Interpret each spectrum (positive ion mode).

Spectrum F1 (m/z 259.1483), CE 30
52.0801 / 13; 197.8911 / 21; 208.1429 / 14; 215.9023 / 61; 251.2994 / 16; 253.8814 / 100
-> Unassigned. tR 689 s.

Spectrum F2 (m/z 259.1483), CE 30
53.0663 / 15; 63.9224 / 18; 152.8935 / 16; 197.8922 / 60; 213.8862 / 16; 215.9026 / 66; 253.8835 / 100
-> No annotation. tR 695 s.

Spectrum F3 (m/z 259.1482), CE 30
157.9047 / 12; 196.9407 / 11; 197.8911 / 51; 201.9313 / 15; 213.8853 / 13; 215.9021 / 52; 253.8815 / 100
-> Not annotated. tR 706 s.

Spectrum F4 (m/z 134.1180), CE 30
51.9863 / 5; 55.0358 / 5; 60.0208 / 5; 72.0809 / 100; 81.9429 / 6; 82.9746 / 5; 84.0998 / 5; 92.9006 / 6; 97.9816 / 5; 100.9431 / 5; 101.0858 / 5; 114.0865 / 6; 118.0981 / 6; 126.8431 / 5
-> Ion C6H16NO2+, likely [M+H]+ of C6H15NO2; structure open. Estimated probability 0.93. tR 773 s.
Fragment ions: m/z 72.0809 C4H10N+
Structure candidates for C6H15NO2 [M+H]+, most likely first: 2-(2-(Dimethylamino)ethoxy)ethanol, CN(C)CCOCCO (0.13); 2-(3-amino-2-methylpropoxy)ethanol, CC(CN)COCCO (0.03); other (0.84)

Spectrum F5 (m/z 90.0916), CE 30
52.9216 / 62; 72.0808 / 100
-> Ion C4H12NO+, likely [M+H]+ of C4H11NO; structure open. Estimated probability 0.93. tR 781 s.
Fragment ions: m/z 72.0808 C4H10N+
Structure candidates for C4H11NO [M+H]+, most likely first: Dimethylethanolamine, CN(C)CCO (0.10); 2-(ethylamino)ethanol, CCNCCO (0.03); other (0.87)

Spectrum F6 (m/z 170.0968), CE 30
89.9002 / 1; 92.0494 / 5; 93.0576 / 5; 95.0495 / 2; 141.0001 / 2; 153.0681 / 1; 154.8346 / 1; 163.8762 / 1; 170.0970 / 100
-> Ion formula C12H12N+; adduct and structure open. Estimated probability 1.00. tR 813 s.
Fragment ions: m/z 92.0494 C6H6N+; m/z 93.0576 C6H7N+•; m/z 170.0970 C12H12N+ (precursor)

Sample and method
Organism or sample type: Homo sapiens
MS platform: Thermo Q Exactive Plus Orbitrap
Time: time point 2
Method: HILIC, positive mode
Material: jejunum lumen supernatant
Sample metadata: factor: Time point 2
Study: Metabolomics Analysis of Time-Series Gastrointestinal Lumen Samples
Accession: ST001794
